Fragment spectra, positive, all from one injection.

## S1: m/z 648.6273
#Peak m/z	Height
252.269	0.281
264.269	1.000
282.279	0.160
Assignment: Cer 18:1;O2/24:1, C42H81NO3, [M+H]+; ceramide by its class-specific fragments. Retention time: 24.9 min.
Fragment ions: m/z 252.269 C17H34N+ | m/z 264.269 C18H34N+ | m/z 282.279 C18H36NO+

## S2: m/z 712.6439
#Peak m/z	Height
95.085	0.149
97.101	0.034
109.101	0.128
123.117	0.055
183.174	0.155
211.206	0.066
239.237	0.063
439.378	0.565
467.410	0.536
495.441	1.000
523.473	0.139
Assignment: [M+NH4]+ of TG 40:0, C43H82O6 (rule-based lipid annotation). Retention time: 25.9 min.
Fragment ions: m/z 95.085 C7H11+ | m/z 109.101 C8H13+ | m/z 123.117 C9H15+ | m/z 183.174 C12H23O+ | m/z 211.206 C14H27O+ | m/z 239.237 C16H31O+ | m/z 439.378 C27H51O4+ | m/z 467.410 C29H55O4+ | m/z 495.441 C31H59O4+ | m/z 523.473 C33H63O4+

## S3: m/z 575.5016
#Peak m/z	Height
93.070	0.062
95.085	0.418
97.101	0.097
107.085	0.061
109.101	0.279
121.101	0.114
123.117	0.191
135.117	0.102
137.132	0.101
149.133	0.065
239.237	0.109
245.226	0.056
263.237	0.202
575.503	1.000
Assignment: Composition C37H67O4+; not identified further. Estimated probability 0.99. Retention time: 27.7 min.
Fragment ions: m/z 93.070 C7H9+ | m/z 95.085 C7H11+ | m/z 97.101 C7H13+ | m/z 107.085 C8H11+ | m/z 109.101 C8H13+ | m/z 121.101 C9H13+ | m/z 123.117 C9H15+ | m/z 135.117 C10H15+ | m/z 137.132 C10H17+ | m/z 149.133 C11H17+ | m/z 239.237 C16H31O+ | m/z 245.226 C18H29+ | m/z 263.237 C18H31O+ | m/z 575.503 C37H67O4+ precursor

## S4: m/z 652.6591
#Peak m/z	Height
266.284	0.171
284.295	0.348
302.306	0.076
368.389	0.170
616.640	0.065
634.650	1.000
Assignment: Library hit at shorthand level: Cer 42:0;O2 | C42H85NO3 | [M+H]+. Sum composition; the individual chains are not resolved. Class: ceramide. Retention time: 25.5 min.
Fragment ions: m/z 266.284 C18H36N+ | m/z 284.295 C18H38NO+ | m/z 302.306 C18H40NO2+ | m/z 368.389 C24H50NO+ | m/z 616.640 C42H82NO+ (loss of 2 H2O) | m/z 634.650 C42H84NO2+ (loss of H2O)

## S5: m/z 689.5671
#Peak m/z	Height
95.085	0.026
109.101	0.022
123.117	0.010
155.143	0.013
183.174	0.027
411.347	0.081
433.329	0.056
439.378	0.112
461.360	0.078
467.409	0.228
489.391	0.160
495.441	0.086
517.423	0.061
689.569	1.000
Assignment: Ion formula probably C41H78NaO6+. Retention time: 25.2 min.
Fragment ions: m/z 95.085 C7H11+ | m/z 109.101 C8H13+ | m/z 123.117 C9H15+ | m/z 155.143 C10H19O+ | m/z 183.174 C12H23O+ | m/z 411.347 C25H47O4+ | m/z 433.329 C25H46NaO4+ | m/z 439.378 C27H51O4+ | m/z 461.360 C27H50NaO4+ | m/z 467.409 C29H55O4+ | m/z 489.391 C29H54NaO4+ | m/z 495.441 C31H59O4+ | m/z 517.423 C31H58NaO4+ | m/z 689.569 C41H78NaO6+ precursor

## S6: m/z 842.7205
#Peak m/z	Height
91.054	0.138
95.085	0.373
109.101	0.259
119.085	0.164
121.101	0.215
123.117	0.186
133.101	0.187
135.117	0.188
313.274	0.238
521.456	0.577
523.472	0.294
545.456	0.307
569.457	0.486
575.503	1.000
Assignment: Lipid: TG 50:5 (C53H92O6, [M+NH4]+). Retention time: 26.6 min.
Fragment ions: m/z 91.054 C7H7+ | m/z 95.085 C7H11+ | m/z 109.101 C8H13+ | m/z 119.085 C9H11+ | m/z 121.101 C9H13+ | m/z 123.117 C9H15+ | m/z 133.101 C10H13+ | m/z 135.117 C10H15+ | m/z 313.274 C19H37O3+ | m/z 521.456 C33H61O4+ | m/z 523.472 C33H63O4+ | m/z 545.456 C35H61O4+ | m/z 569.457 C37H61O4+ | m/z 575.503 C37H67O4+

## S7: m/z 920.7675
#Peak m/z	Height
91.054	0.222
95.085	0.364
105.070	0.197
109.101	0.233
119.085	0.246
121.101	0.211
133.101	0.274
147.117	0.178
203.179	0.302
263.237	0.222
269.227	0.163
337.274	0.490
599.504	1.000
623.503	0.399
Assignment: Lipid: TG 56:8 (C59H98O6, [M+NH4]+). Only the total of carbons and double bonds is known. Retention time: 26.7 min.
Fragment ions: m/z 91.054 C7H7+ | m/z 95.085 C7H11+ | m/z 105.070 C8H9+ | m/z 109.101 C8H13+ | m/z 119.085 C9H11+ | m/z 121.101 C9H13+ | m/z 133.101 C10H13+ | m/z 147.117 C11H15+ | m/z 203.179 C15H23+ | m/z 263.237 C18H31O+ | m/z 269.227 C20H29+ | m/z 337.274 C21H37O3+ | m/z 599.504 C39H67O4+ | m/z 623.503 C41H67O4+

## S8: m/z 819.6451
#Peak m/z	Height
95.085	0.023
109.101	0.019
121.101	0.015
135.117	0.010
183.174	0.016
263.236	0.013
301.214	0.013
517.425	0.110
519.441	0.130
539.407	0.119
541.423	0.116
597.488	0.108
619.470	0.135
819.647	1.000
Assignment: Likely formula C51H88O6 ([M+Na]+, ion C51H88NaO6+). Likely class: Glycerolipids. Estimated probability 0.94. Retention time: 25.7 min.
Fragment ions: m/z 95.085 C7H11+ | m/z 109.101 C8H13+ | m/z 121.101 C9H13+ | m/z 135.117 C10H15+ | m/z 183.174 C12H23O+ | m/z 263.236 C18H31O+ | m/z 301.214 C18H30NaO2+ | m/z 517.425 C33H57O4+ | m/z 519.441 C33H59O4+ | m/z 597.488 C39H65O4+ | m/z 619.470 C39H64NaO4+ | m/z 819.647 C51H88NaO6+ precursor

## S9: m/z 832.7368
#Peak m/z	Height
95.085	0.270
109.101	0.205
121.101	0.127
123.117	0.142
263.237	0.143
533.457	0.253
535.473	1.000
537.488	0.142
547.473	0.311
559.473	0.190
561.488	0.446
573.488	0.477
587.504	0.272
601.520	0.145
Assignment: [M+NH4]+ of TG 49:3, C52H94O6 (rule-based lipid annotation). Sum composition; the individual chains are not resolved. Retention time: 26.9 min.
Fragment ions: m/z 95.085 C7H11+ | m/z 109.101 C8H13+ | m/z 121.101 C9H13+ | m/z 123.117 C9H15+ | m/z 263.237 C18H31O+ | m/z 533.457 C34H61O4+ | m/z 535.473 C34H63O4+ | m/z 537.488 C34H65O4+ | m/z 547.473 C35H63O4+ | m/z 559.473 C36H63O4+ | m/z 561.488 C36H65O4+ | m/z 573.488 C37H65O4+ | m/z 587.504 C38H67O4+ | m/z 601.520 C39H69O4+

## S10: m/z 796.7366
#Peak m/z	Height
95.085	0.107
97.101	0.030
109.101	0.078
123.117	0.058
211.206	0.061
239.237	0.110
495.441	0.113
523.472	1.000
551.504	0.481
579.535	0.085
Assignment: Level 3: TG 46:0 | C49H94O6 | [M+NH4]+. Retention time: 27.7 min.
Fragment ions: m/z 95.085 C7H11+ | m/z 109.101 C8H13+ | m/z 123.117 C9H15+ | m/z 211.206 C14H27O+ | m/z 239.237 C16H31O+ | m/z 495.441 C31H59O4+ | m/z 523.472 C33H63O4+ | m/z 551.504 C35H67O4+ | m/z 579.535 C37H71O4+

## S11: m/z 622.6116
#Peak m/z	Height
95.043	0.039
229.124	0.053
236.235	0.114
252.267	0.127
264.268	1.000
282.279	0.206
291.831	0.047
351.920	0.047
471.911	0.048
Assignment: Level 3: Cer 18:1;O2/22:0 | C40H79NO3 | [M+H]+. Double-bond positions are not determined. Retention time: 24.5 min.
Fragment ions: m/z 252.267 C17H34N+ | m/z 264.268 C18H34N+ | m/z 282.279 C18H36NO+

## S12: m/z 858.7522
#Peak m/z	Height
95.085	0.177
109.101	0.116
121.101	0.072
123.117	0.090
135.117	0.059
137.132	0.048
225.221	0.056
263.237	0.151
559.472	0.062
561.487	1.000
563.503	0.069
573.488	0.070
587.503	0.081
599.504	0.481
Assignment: Level 3: TG 51:4 | C54H96O6 | [M+NH4]+. Only the total of carbons and double bonds is known. Retention time: 27.0 min.
Fragment ions: m/z 95.085 C7H11+ | m/z 109.101 C8H13+ | m/z 121.101 C9H13+ | m/z 123.117 C9H15+ | m/z 135.117 C10H15+ | m/z 137.132 C10H17+ | m/z 225.221 C15H29O+ | m/z 263.237 C18H31O+ | m/z 559.472 C36H63O4+ | m/z 561.487 C36H65O4+ | m/z 563.503 C36H67O4+ | m/z 573.488 C37H65O4+ | m/z 587.503 C38H67O4+ | m/z 599.504 C39H67O4+

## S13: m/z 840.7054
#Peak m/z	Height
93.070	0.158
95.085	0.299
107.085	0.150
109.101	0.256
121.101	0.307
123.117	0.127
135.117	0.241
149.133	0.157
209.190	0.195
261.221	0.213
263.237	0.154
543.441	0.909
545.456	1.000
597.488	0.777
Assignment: Level 3: TG 50:6 | C53H90O6 | [M+NH4]+. Only the total of carbons and double bonds is known. Retention time: 25.7 min.
Fragment ions: m/z 93.070 C7H9+ | m/z 95.085 C7H11+ | m/z 107.085 C8H11+ | m/z 109.101 C8H13+ | m/z 121.101 C9H13+ | m/z 123.117 C9H15+ | m/z 135.117 C10H15+ | m/z 149.133 C11H17+ | m/z 209.190 C14H25O+ | m/z 261.221 C18H29O+ | m/z 263.237 C18H31O+ | m/z 543.441 C35H59O4+ | m/z 545.456 C35H61O4+ | m/z 597.488 C39H65O4+

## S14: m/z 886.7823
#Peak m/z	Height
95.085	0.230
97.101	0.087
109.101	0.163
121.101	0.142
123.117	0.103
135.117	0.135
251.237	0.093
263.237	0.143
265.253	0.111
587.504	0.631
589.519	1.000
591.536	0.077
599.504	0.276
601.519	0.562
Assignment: Level 3: TG 53:4 | C56H100O6 | [M+NH4]+. Retention time: 27.5 min.
Fragment ions: m/z 95.085 C7H11+ | m/z 97.101 C7H13+ | m/z 109.101 C8H13+ | m/z 121.101 C9H13+ | m/z 123.117 C9H15+ | m/z 135.117 C10H15+ | m/z 251.237 C17H31O+ | m/z 263.237 C18H31O+ | m/z 265.253 C18H33O+ | m/z 587.504 C38H67O4+ | m/z 589.519 C38H69O4+ | m/z 591.536 C38H71O4+ | m/z 599.504 C39H67O4+ | m/z 601.519 C39H69O4+

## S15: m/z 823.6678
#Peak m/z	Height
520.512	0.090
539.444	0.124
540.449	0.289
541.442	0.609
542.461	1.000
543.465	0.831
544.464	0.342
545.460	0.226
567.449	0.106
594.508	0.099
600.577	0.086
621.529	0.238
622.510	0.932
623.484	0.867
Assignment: Unknown. Retention time: 26.2 min.

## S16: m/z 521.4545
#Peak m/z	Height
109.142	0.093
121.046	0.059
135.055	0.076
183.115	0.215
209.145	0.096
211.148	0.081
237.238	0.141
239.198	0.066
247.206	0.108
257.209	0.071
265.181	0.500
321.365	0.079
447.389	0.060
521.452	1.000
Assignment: Unassigned. Retention time: 27.2 min.

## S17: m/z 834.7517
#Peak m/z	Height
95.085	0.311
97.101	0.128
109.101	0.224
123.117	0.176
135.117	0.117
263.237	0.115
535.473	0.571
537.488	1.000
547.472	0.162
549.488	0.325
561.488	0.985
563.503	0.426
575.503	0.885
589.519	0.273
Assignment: [M+NH4]+ of TG 49:2, C52H96O6 (rule-based lipid annotation). Retention time: 27.4 min.
Fragment ions: m/z 95.085 C7H11+ | m/z 97.101 C7H13+ | m/z 109.101 C8H13+ | m/z 123.117 C9H15+ | m/z 135.117 C10H15+ | m/z 263.237 C18H31O+ | m/z 535.473 C34H63O4+ | m/z 537.488 C34H65O4+ | m/z 547.472 C35H63O4+ | m/z 549.488 C35H65O4+ | m/z 561.488 C36H65O4+ | m/z 563.503 C36H67O4+ | m/z 575.503 C37H67O4+ | m/z 589.519 C38H69O4+

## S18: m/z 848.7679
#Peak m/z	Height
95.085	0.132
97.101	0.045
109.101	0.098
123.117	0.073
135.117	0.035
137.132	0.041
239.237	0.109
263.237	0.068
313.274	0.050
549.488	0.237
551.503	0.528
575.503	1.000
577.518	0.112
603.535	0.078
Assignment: Level 3: TG 50:2 | C53H98O6 | [M+NH4]+. Retention time: 27.7 min.
Fragment ions: m/z 95.085 C7H11+ | m/z 97.101 C7H13+ | m/z 109.101 C8H13+ | m/z 123.117 C9H15+ | m/z 137.132 C10H17+ | m/z 239.237 C16H31O+ | m/z 263.237 C18H31O+ | m/z 313.274 C19H37O3+ | m/z 549.488 C35H65O4+ | m/z 551.503 C35H67O4+ | m/z 575.503 C37H67O4+ | m/z 577.518 C37H69O4+ | m/z 603.535 C39H71O4+

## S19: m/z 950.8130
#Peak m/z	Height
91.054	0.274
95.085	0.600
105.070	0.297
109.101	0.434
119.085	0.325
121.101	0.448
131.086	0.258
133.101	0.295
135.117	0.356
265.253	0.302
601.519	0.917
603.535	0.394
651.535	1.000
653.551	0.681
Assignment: triacylglycerol; TG 58:7; C61H104O6; [M+NH4]+. Only the total of carbons and double bonds is known. Retention time: 27.5 min.
Fragment ions: m/z 91.054 C7H7+ | m/z 95.085 C7H11+ | m/z 105.070 C8H9+ | m/z 109.101 C8H13+ | m/z 119.085 C9H11+ | m/z 121.101 C9H13+ | m/z 131.086 C10H11+ | m/z 133.101 C10H13+ | m/z 135.117 C10H15+ | m/z 265.253 C18H33O+ | m/z 601.519 C39H69O4+ | m/z 603.535 C39H71O4+ | m/z 651.535 C43H71O4+ | m/z 653.551 C43H73O4+

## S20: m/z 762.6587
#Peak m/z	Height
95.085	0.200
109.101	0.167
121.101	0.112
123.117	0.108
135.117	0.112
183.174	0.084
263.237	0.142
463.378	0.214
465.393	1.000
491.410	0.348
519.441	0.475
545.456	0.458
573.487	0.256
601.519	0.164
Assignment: Lipid: TG 44:3 (C47H84O6, [M+NH4]+). Sum composition; the individual chains are not resolved. Retention time: 25.4 min.
Fragment ions: m/z 95.085 C7H11+ | m/z 109.101 C8H13+ | m/z 121.101 C9H13+ | m/z 123.117 C9H15+ | m/z 135.117 C10H15+ | m/z 183.174 C12H23O+ | m/z 263.237 C18H31O+ | m/z 463.378 C29H51O4+ | m/z 465.393 C29H53O4+ | m/z 491.410 C31H55O4+ | m/z 519.441 C33H59O4+ | m/z 545.456 C35H61O4+ | m/z 573.487 C37H65O4+ | m/z 601.519 C39H69O4+

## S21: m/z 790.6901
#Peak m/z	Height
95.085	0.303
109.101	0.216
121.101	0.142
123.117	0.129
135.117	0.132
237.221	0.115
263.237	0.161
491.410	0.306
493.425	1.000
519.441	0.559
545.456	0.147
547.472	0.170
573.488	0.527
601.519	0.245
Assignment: triacylglycerol; TG 46:3; C49H88O6; [M+NH4]+. Sum composition; the individual chains are not resolved. Retention time: 26.1 min.
Fragment ions: m/z 95.085 C7H11+ | m/z 109.101 C8H13+ | m/z 121.101 C9H13+ | m/z 123.117 C9H15+ | m/z 135.117 C10H15+ | m/z 237.221 C16H29O+ | m/z 263.237 C18H31O+ | m/z 491.410 C31H55O4+ | m/z 493.425 C31H57O4+ | m/z 519.441 C33H59O4+ | m/z 545.456 C35H61O4+ | m/z 547.472 C35H63O4+ | m/z 573.488 C37H65O4+ | m/z 601.519 C39H69O4+

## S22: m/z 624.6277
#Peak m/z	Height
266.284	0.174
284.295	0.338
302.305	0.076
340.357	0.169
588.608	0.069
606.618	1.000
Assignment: Cer 40:0;O2, C40H81NO3, [M+H]+ (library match). Retention time: 24.8 min.
Fragment ions: m/z 266.284 C18H36N+ | m/z 284.295 C18H38NO+ | m/z 302.305 C18H40NO2+ | m/z 340.357 C22H46NO+ | m/z 588.608 C40H78NO+ (loss of 2 H2O) | m/z 606.618 C40H80NO2+ (loss of H2O)

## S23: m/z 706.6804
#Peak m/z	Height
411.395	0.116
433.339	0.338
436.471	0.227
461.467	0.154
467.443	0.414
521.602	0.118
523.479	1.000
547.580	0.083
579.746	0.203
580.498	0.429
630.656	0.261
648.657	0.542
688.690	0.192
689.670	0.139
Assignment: Unassigned. Retention time: 24.7 min.

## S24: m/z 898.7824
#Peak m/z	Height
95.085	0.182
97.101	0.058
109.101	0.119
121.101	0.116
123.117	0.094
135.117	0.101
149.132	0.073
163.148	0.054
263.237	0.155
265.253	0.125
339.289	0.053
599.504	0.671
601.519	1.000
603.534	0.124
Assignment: [M+NH4]+ of TG 54:5, C57H100O6 (rule-based lipid annotation). Retention time: 27.3 min.
Fragment ions: m/z 95.085 C7H11+ | m/z 97.101 C7H13+ | m/z 109.101 C8H13+ | m/z 121.101 C9H13+ | m/z 123.117 C9H15+ | m/z 135.117 C10H15+ | m/z 149.132 C11H17+ | m/z 163.148 C12H19+ | m/z 263.237 C18H31O+ | m/z 265.253 C18H33O+ | m/z 339.289 C21H39O3+ | m/z 599.504 C39H67O4+ | m/z 601.519 C39H69O4+ | m/z 603.534 C39H71O4+

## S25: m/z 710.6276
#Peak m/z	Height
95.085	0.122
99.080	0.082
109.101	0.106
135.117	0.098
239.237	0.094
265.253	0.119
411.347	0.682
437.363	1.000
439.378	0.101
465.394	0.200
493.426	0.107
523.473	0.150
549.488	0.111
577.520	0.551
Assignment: Lipid: TG 40:1 (C43H80O6, [M+NH4]+). Retention time: 25.4 min.
Fragment ions: m/z 95.085 C7H11+ | m/z 99.080 C6H11O+ | m/z 109.101 C8H13+ | m/z 135.117 C10H15+ | m/z 239.237 C16H31O+ | m/z 265.253 C18H33O+ | m/z 411.347 C25H47O4+ | m/z 437.363 C27H49O4+ | m/z 439.378 C27H51O4+ | m/z 465.394 C29H53O4+ | m/z 493.426 C31H57O4+ | m/z 523.473 C33H63O4+ | m/z 549.488 C35H65O4+ | m/z 577.520 C37H69O4+

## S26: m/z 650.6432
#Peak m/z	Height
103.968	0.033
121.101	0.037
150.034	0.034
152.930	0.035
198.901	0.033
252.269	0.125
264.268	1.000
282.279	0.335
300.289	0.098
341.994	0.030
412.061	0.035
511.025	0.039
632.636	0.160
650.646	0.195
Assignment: Cer 18:1;O2/24:0, C42H83NO3, [M+H]+; ceramide by its class-specific fragments. Retention time: 25.3 min.
Fragment ions: m/z 252.269 C17H34N+ | m/z 264.268 C18H34N+ | m/z 282.279 C18H36NO+ | m/z 300.289 C18H38NO2+ | m/z 632.636 C42H82NO2+ (loss of H2O) | m/z 650.646 C42H84NO3+ precursor

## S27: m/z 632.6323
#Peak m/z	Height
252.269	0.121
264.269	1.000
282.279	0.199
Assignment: Composition C42H82NO2+; not identified further. Likely class: Sphingolipids. Estimated probability 1.00. Retention time: 25.3 min.
Fragment ions: m/z 252.269 C17H34N+ | m/z 264.269 C18H34N+ | m/z 282.279 C18H36NO+

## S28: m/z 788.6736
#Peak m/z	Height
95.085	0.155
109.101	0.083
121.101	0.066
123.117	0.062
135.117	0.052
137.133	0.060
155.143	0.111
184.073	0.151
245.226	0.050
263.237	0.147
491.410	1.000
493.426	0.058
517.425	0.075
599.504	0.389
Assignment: Lipid: TG 46:4 (C49H86O6, [M+NH4]+). Retention time: 25.5 min.
Fragment ions: m/z 95.085 C7H11+ | m/z 109.101 C8H13+ | m/z 121.101 C9H13+ | m/z 123.117 C9H15+ | m/z 135.117 C10H15+ | m/z 137.133 C10H17+ | m/z 155.143 C10H19O+ | m/z 245.226 C18H29+ | m/z 263.237 C18H31O+ | m/z 491.410 C31H55O4+ | m/z 493.426 C31H57O4+ | m/z 517.425 C33H57O4+ | m/z 599.504 C39H67O4+

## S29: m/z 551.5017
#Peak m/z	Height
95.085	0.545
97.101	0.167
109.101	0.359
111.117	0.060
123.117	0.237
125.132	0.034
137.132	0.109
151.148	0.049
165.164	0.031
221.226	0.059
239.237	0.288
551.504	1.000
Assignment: Composition C35H67O4+; not identified further. Estimated probability 1.00. Retention time: 28.2 min.
Fragment ions: m/z 95.085 C7H11+ | m/z 97.101 C7H13+ | m/z 109.101 C8H13+ | m/z 111.117 C8H15+ | m/z 123.117 C9H15+ | m/z 125.132 C9H17+ | m/z 137.132 C10H17+ | m/z 151.148 C11H19+ | m/z 165.164 C12H21+ | m/z 221.226 C16H29+ | m/z 239.237 C16H31O+ | m/z 551.504 C35H67O4+ precursor

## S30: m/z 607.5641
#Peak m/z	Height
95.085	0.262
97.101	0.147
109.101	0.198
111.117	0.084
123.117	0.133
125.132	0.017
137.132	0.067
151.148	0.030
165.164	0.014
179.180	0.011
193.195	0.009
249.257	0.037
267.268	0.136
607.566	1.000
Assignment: Composition C39H75O4+; not identified further. Likely class: Glycerolipids. Estimated probability 1.00. Retention time: 25.1 min.
Fragment ions: m/z 95.085 C7H11+ | m/z 97.101 C7H13+ | m/z 109.101 C8H13+ | m/z 111.117 C8H15+ | m/z 123.117 C9H15+ | m/z 125.132 C9H17+ | m/z 137.132 C10H17+ | m/z 151.148 C11H19+ | m/z 165.164 C12H21+ | m/z 179.180 C13H23+ | m/z 249.257 C18H33+ | m/z 267.268 C18H35O+ | m/z 607.566 C39H75O4+ precursor

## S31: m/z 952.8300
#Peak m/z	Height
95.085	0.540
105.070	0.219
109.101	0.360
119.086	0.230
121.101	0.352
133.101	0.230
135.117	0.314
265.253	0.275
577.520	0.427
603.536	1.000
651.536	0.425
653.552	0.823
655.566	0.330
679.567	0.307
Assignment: Lipid: TG 58:6 (C61H106O6, [M+NH4]+). Sum composition; the individual chains are not resolved. Retention time: 28.0 min.
Fragment ions: m/z 95.085 C7H11+ | m/z 105.070 C8H9+ | m/z 109.101 C8H13+ | m/z 119.086 C9H11+ | m/z 121.101 C9H13+ | m/z 133.101 C10H13+ | m/z 135.117 C10H15+ | m/z 265.253 C18H33O+ | m/z 577.520 C37H69O4+ | m/z 603.536 C39H71O4+ | m/z 651.536 C43H71O4+ | m/z 653.552 C43H73O4+ | m/z 655.566 C43H75O4+ | m/z 679.567 C45H75O4+

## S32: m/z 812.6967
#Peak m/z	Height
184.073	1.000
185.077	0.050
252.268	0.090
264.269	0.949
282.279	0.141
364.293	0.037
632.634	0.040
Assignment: Fragments are those of a hexosylceramide. Mass fits HexCer 18:1;O2/24:0, C48H93NO8, as [M+H]+. Retention time: 24.4 min.
Fragment ions: m/z 252.268 C17H34N+ | m/z 264.269 C18H34N+ | m/z 282.279 C18H36NO+ | m/z 632.634 C42H82NO2+

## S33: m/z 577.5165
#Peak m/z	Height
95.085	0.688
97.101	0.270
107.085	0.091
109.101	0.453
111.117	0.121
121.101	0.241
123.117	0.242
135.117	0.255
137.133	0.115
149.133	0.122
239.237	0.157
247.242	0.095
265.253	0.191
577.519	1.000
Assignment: Composition C37H69O4+; not identified further. Likely class: Glycerolipids. Estimated probability 1.00. Retention time: 27.8 min.
Fragment ions: m/z 95.085 C7H11+ | m/z 97.101 C7H13+ | m/z 107.085 C8H11+ | m/z 109.101 C8H13+ | m/z 111.117 C8H15+ | m/z 121.101 C9H13+ | m/z 123.117 C9H15+ | m/z 135.117 C10H15+ | m/z 137.133 C10H17+ | m/z 149.133 C11H17+ | m/z 239.237 C16H31O+ | m/z 247.242 C18H31+ | m/z 265.253 C18H33O+ | m/z 577.519 C37H69O4+ precursor

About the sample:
Source: Homo sapiens
MS platform: LTQ Velos ETD
Sample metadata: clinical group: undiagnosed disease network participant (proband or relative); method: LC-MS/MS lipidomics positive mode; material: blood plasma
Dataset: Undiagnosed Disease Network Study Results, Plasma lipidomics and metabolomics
